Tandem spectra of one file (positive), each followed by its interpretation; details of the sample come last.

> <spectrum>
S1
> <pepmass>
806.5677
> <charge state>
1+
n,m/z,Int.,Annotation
1,86.097,10.6,C5H12N+
2,146.981,78.4,
3,184.073,100.0,C5H15NO4P+
4,185.074,12.6,
5,601.518,8.4,C39H69O4+
6,603.531,12.8,C39H71O4+
7,623.502,15.4,
8,625.516,19.3,
9,626.511,12.0,
10,749.513,14.8,C43H74O8P+ (C3H7N lost)
C46H81NO8P+; most likely C46H80NO8P as [M+H]+. No structure assigned. Likely class: Glycerophospholipids. It comes off at 6.5 min.

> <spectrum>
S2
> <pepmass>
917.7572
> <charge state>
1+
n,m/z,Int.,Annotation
1,189.163,15.3,C14H21+
2,203.179,20.9,C15H23+
3,217.194,18.3,C16H25+
4,221.189,16.5,C15H25O+
5,233.189,13.0,C16H25O+
6,247.205,13.7,C17H27O+
7,423.361,72.1,C30H47O+
8,424.364,24.1,
9,441.372,100.0,C30H49O2+
10,442.375,31.0,
Ion formula C60H101O6+; adduct and structure open. Likely class: Prenol lipids. It comes off at 4.7 min.

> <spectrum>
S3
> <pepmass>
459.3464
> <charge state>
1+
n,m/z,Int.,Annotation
1,107.086,38.5,C8H11+
2,145.101,49.6,C11H13+
3,159.116,44.0,C12H15+
4,161.132,46.2,C12H17+
5,173.132,49.4,C13H17+
6,175.148,51.5,C13H19+
7,187.148,100.0,C14H19+
8,189.163,41.1,C14H21+
9,201.164,58.3,C15H21+
10,233.153,82.0,C15H21O2+
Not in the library, but it fragments like Machaerogenin (CC1(CO)CC2C3=CCC4C5(C)CCC(O)C(C)(C)C5CCC4(C)C3(C)CCC23CC1OC3=O) offset by -12.0000 = -C. So [M+H]+ of C29H46O4. Treat the relationship as a lead only. It comes off at 3.3 min.

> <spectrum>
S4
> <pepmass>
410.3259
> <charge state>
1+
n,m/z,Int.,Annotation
1,135.117,28.4,C10H15+
2,149.131,25.5,
3,161.133,25.0,C12H17+
4,189.163,26.6,C14H21+
5,201.163,24.9,C15H21+
6,215.178,42.7,C16H23+
7,221.152,31.8,
8,337.253,38.5,
9,355.262,42.9,
10,357.278,100.0,C24H37O2+ (2 H2O + NH3 lost)
C24H40O4, [M+NH4]+: Deoxycholic acid or an isomer (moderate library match). CC(CCC(=O)O)C1CCC2C3CCC4CC(O)CCC4(C)C3CC(O)C12C. Class: Lipids and lipid-like molecules / Steroids and steroid derivatives. It comes off at 3.3 min.

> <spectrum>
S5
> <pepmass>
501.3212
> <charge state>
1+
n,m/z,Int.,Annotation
1,149.095,75.9,C10H13O+
2,175.148,100.0,C13H19+
3,185.132,80.4,C14H17+
4,187.148,68.0,C14H19+
5,199.147,65.0,C15H19+
6,231.138,49.1,C15H19O2+
7,233.154,60.4,C15H21O2+
8,437.304,50.2,C29H41O3+ (CH2O2 + H2O lost)
9,455.314,60.5,C29H43O4+ (CH2O2 lost)
10,483.308,54.5,C30H43O5+ (H2O lost)
Ion formula C30H45O6+; adduct and structure open. It comes off at 2.9 min.

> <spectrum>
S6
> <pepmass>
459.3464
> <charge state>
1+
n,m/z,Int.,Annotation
1,107.085,40.3,C8H11+
2,159.117,47.5,C12H15+
3,173.133,35.4,C13H17+
4,175.147,47.6,C13H19+
5,177.165,53.3,
6,187.148,100.0,C14H19+
7,189.163,39.1,C14H21+
8,201.164,53.8,C15H21+
9,233.151,50.6,
10,247.169,44.1,C16H23O2+
C29H47O4+; most likely C29H46O4 as [M+H]+. No structure assigned. Likely class: Prenol lipids. It comes off at 3.9 min.

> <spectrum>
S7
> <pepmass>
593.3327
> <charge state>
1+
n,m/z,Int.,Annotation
1,167.096,3.5,
2,180.102,47.6,C10H14NO2+
3,181.105,5.5,
4,301.154,100.0,C17H21N2O3+
5,302.156,30.9,
6,303.160,2.6,
7,305.184,3.1,
8,466.233,3.9,
9,467.242,5.2,C28H35O6+
10,468.243,3.0,
C33H45N4O6+; most likely C33H44N4O6 as [M+H]+. No structure assigned. Likely class: Tetrapyrroles and derivatives. It comes off at 4.1 min.
Structure candidates for C33H44N4O6 [M+H]+, most likely first: Urobilinogen, CCC1=C(C)C(Cc2[nH]c(Cc3[nH]c(CC4NC(=O)C(C)=C4CC)c(C)c3CCC(=O)O)c(CCC(=O)O)c2C)NC1=O, p=0.45; something else, p=0.55

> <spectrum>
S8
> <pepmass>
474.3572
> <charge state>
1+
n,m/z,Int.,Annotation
1,149.095,100.0,C10H13O+
2,175.148,56.4,C13H19+
3,177.163,76.3,C13H21+
4,187.147,59.6,C14H19+
5,189.163,51.0,C14H21+
6,231.137,65.8,C15H19O2+
7,233.153,56.3,C15H21O2+
8,411.324,80.9,C28H43O2+ (CH5NO2 lost)
9,421.307,56.4,
10,439.318,57.0,C29H43O3+ (H2O + NH3 lost)
Ion formula C29H48NO4+; adduct and structure open. It comes off at 3.8 min.

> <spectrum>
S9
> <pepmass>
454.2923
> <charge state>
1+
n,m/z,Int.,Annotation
1,119.085,41.0,C9H11+
2,145.100,48.8,C11H13+
3,149.096,100.0,C10H13O+
4,159.117,43.0,C12H15+
5,161.132,42.2,C12H17+
6,175.147,57.4,C13H19+
7,185.132,72.9,C14H17+
8,187.148,45.6,C14H19+
9,189.164,57.0,C14H21+
10,313.272,57.4,C19H37O3+
LPE 16:0, C21H44NO7P, [M+H]+; lysophosphatidylethanolamine by its class-specific fragments. It comes off at 3.6 min.

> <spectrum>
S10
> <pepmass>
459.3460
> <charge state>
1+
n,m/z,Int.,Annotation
1,107.084,40.8,
2,121.101,33.4,C9H13+
3,147.116,38.5,C11H15+
4,149.132,58.5,C11H17+
5,177.163,100.0,C13H21+
6,187.148,40.0,C14H19+
7,189.165,33.0,
8,201.162,47.5,C15H21+
9,203.180,35.3,C15H23+
10,233.153,29.1,C15H21O2+
C29H47O4+; most likely C29H46O4 as [M+H]+. No structure assigned. Likely class: Prenol lipids. It comes off at 4.0 min.

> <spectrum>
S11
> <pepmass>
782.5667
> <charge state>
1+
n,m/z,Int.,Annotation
1,146.982,60.8,C2H5NaO4P+
2,184.073,100.0,
3,577.518,10.7,
4,597.486,10.9,
5,599.502,17.5,
6,600.507,8.1,
7,721.476,9.8,
8,723.492,14.6,C39H73NaO8P+ (C3H9N lost)
9,780.550,10.2,
10,782.565,19.8,C42H82NNaO8P+ precursor
Ion formula C42H82NNaO8P+; adduct and structure open. Likely class: Glycerophospholipids. It comes off at 6.6 min.

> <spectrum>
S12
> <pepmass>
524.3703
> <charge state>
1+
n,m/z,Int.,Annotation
1,93.065,3.0,
2,104.107,19.4,C5H14NO+
3,125.000,11.0,C2H6O4P+
4,181.026,3.7,
5,184.074,100.0,C5H15NO4P+
6,185.077,5.5,
7,258.107,3.5,
8,341.303,7.9,
9,506.364,5.4,
10,524.371,14.7,C26H55NO7P+ precursor
lysophosphatidylcholine; LPC 18:0; C26H54NO7P; [M+H]+. It comes off at 4.3 min.

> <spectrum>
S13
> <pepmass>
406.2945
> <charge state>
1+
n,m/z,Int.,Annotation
1,145.100,25.6,C11H13+
2,147.116,59.3,C11H15+
3,199.147,16.9,C15H19+
4,307.240,24.6,C23H31+ (CH9NO4 lost)
5,309.256,16.7,C23H33+ (CH7NO4 lost)
6,325.251,100.0,C23H33O+ (CH7NO3 lost)
7,326.257,22.6,
8,335.237,19.0,C24H31O+ (H9NO3 lost)
9,353.246,34.0,C24H33O2+ (2 H2O + NH3 lost)
10,371.257,60.7,C24H35O3+ (H2O + NH3 lost)
C24H40NO4+; most likely C24H36O4 as [M+NH4]+. No structure assigned. Likely class: Steroids and steroid derivatives. It comes off at 3.1 min.
Structure candidates for C24H36O4 [M+NH4]+, most likely first: 3,12-Diketocholanic acid, CC(CCC(=O)O)C1CCC2C3CCC4CC(=O)CCC4(C)C3CC(=O)C12C, p=0.45; 3,7-Diketocholanic acid, CC(CCC(=O)O)C1CCC2C3C(=O)CC4CC(=O)CCC4(C)C3CCC12C, p=0.07; something else, p=0.48

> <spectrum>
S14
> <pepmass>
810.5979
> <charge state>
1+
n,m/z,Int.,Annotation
1,146.981,46.2,
2,184.073,100.0,C5H15NO4P+
3,605.550,6.0,C39H73O4+
4,625.512,11.5,
5,626.514,5.8,
6,627.530,11.9,
7,749.505,7.2,
8,751.523,9.2,C43H76O8P+ (C3H9N lost)
9,808.579,9.4,
10,810.598,12.9,C46H85NO8P+ precursor
C46H85NO8P+; most likely C46H84NO8P as [M+H]+. No structure assigned. Likely class: Glycerophospholipids. It comes off at 6.4 min.

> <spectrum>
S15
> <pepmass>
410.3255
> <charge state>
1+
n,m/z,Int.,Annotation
1,135.116,16.9,C10H15+
2,147.117,17.8,C11H15+
3,149.132,21.5,C11H17+
4,161.132,19.1,C12H17+
5,175.148,15.0,C13H19+
6,215.180,23.3,C16H23+
7,221.154,13.6,C14H21O2+
8,247.170,23.2,
9,357.278,100.0,C24H37O2+ (2 H2O + NH3 lost)
10,358.281,22.0,
Level 3: C24H40O4 | [M+NH4]+ | Deoxycholic acid or isomer | CC(CCC(=O)O)C1CCC2C3CCC4CC(O)CCC4(C)C3CC(O)C12C The spectrum does not separate it from ChenoDeoxyCholic acid (CC(CCC(=O)O)C1CCC2C3C(O)CC4CC(O)CCC4(C)C3CCC12C). Belongs to Lipids and lipid-like molecules / Steroids and steroid derivatives. It comes off at 3.2 min.

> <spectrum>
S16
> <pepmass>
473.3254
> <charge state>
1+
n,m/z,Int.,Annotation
1,121.101,68.7,C9H13+
2,133.101,58.4,C10H13+
3,149.132,65.8,C11H17+
4,161.132,71.6,C12H17+
5,173.133,94.7,C13H17+
6,175.147,84.9,C13H19+
7,177.163,89.8,C13H21+
8,187.149,86.1,C14H19+
9,189.163,100.0,C14H21+
10,409.308,69.7,C28H41O2+ (CH2O2 + H2O lost)
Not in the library, but it fragments like a known compound (C=C(C)C1CCC2(C(=O)O)CCC3(C)C(CCC4C5(C)CCC(=O)C(C)(C)C5C(O)CC43C)C12) offset by +1.9793 = +O -CH2. Ion C29H45O5+, neutral C29H44O5. The formula is firmer than the structure. It comes off at 3.3 min.

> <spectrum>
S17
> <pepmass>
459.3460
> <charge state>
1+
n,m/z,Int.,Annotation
1,121.101,59.3,C9H13+
2,145.101,52.5,C11H13+
3,173.132,63.1,C13H17+
4,175.148,56.6,C13H19+
5,177.163,98.7,C13H21+
6,187.147,100.0,C14H19+
7,189.163,60.3,C14H21+
8,201.164,76.6,C15H21+
9,233.154,80.9,C15H21O2+
10,247.169,70.4,C16H23O2+
Ion formula C29H47O4+; adduct and structure open. Likely class: Prenol lipids. It comes off at 3.9 min.

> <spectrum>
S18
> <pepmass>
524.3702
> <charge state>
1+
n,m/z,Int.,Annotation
1,98.983,4.6,H4O4P+
2,104.105,5.6,
3,105.034,4.3,C7H5O+
4,173.011,6.4,
5,184.073,100.0,C5H15NO4P+
6,185.074,11.7,
7,219.143,5.3,
8,341.297,12.9,
9,342.307,10.6,
10,354.299,8.0,C21H40NO3+
Ion formula C26H55NO7P+; adduct and structure open. Likely class: Glycerophospholipids. It comes off at 4.2 min.

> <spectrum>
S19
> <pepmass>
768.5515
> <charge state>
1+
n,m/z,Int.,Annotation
1,146.981,47.2,
2,184.073,100.0,C5H15NO4P+
3,185.076,7.1,
4,563.503,7.5,C36H67O4+
5,565.516,8.0,C36H69O4+
6,585.484,11.3,C38H65O4+
7,587.498,8.2,
8,711.498,7.6,C40H72O8P+ (C3H7N lost)
9,721.479,8.2,
10,768.554,7.2,C43H79NO8P+ precursor
Tentative composition C43H79NO8P+. It comes off at 6.3 min.

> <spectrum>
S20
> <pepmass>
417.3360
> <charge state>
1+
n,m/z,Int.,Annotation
1,117.072,17.2,
2,119.086,18.3,C9H11+
3,129.067,14.7,
4,137.059,100.0,C8H9O2+
5,138.065,21.7,
6,147.117,16.1,C11H15+
7,161.131,17.8,C12H17+
8,163.076,17.2,
9,211.148,20.6,C16H19+
10,231.169,16.1,
Ion formula C27H45O3+; adduct and structure open. It comes off at 4.8 min.
Structure candidates for C27H44O3 [M+H]+, most likely first: Calcitriol, C=C1C(=CC=C2CCCC3(C)C2CCC3C(C)CCCC(C)(C)O)CC(O)CC1O, p=0.46; Tacalcitol, C=C1C(=CC=C2CCCC3(C)C2CCC3C(C)CCC(O)C(C)C)CC(O)CC1O, p=0.20; something else, p=0.34

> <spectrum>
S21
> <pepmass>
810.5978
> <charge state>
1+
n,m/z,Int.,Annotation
1,146.981,18.8,
2,164.990,4.9,
3,184.073,100.0,C5H15NO4P+
4,603.531,7.4,C39H71O4+
5,605.549,4.3,C39H73O4+
6,625.513,11.4,C34H74O7P+
7,627.528,5.2,
8,749.505,6.7,
9,751.520,4.9,
10,808.581,5.8,
C46H85NO8P+; most likely C46H84NO8P as [M+H]+. No structure assigned. Likely class: Glycerophospholipids. It comes off at 5.2 min.

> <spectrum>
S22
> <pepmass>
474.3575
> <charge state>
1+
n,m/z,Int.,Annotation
1,149.096,75.5,C10H13O+
2,173.130,59.8,
3,177.163,73.0,C13H21+
4,185.130,53.7,
5,187.147,68.1,
6,189.164,87.1,C14H21+
7,203.143,100.0,C14H19O+
8,245.154,59.5,C16H21O2+
9,393.315,54.8,C28H41O+ (CH7NO3 lost)
10,411.329,77.7,
C29H48NO4+; most likely C29H44O4 as [M+NH4]+. No structure assigned. It comes off at 3.8 min.
Structure candidates for C29H44O4 [M+NH4]+, most likely first: CC(C)=CCCC1=C2C(CC3(C)C2CC(O)C2C4(C)CCC(O)C(C)C4CCC23C)OC1=O, p=0.06; 30-Norhederagenin, C=C1CCC2(C(=O)O)CCC3(C)C(=CCC4C5(C)CCC(O)C(C)(CO)C5CCC43C)C2C1, p=0.03; CC1CCCC2(C(=O)O)CCC3(C)C(=CCC4C5(C)CC(=O)C(O)C(C)(C)C5CCC43C)C12, p=0.03; something else, p=0.88

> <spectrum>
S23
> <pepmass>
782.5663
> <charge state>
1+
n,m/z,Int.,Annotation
1,86.098,5.6,
2,146.982,35.1,C2H5NaO4P+
3,184.073,100.0,
4,577.514,9.2,
5,578.523,6.6,
6,597.482,5.8,
7,599.500,19.9,
8,723.496,15.4,C39H73NaO8P+ (C3H9N lost)
9,724.501,10.8,
10,782.559,18.3,C42H82NNaO8P+ precursor
Ion formula C42H82NNaO8P+; adduct and structure open. Likely class: Glycerophospholipids. It comes off at 4.2 min.

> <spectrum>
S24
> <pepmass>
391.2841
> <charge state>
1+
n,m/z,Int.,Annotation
1,145.100,79.2,C11H13+
2,149.132,33.5,C11H17+
3,159.117,25.2,C12H15+
4,199.147,35.1,C15H19+
5,201.164,28.7,C15H21+
6,213.163,23.5,C16H21+
7,215.178,25.1,
8,309.257,100.0,C23H33+ (CH6O4 lost)
9,337.251,22.9,C24H33O+ (3 H2O lost)
10,355.263,52.9,C24H35O2+ (2 H2O lost)
Level 2: 12-Ketolithocholic acid | C24H38O4 | [M+H]+ | CC(CCC(=O)O)C1CCC2C3CCC4CC(O)CCC4(C)C3CC(=O)C12C. Belongs to Steroids and steroid derivatives. It comes off at 3.0 min.

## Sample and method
Organism or sample type: Mus musculus
Mass spectrometer: impact
Study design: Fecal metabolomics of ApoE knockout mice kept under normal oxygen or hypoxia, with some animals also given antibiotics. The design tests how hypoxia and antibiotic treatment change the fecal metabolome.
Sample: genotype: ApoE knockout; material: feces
Study: ApoE-Knockout Mice Hypoxia Antibiotics
MassIVE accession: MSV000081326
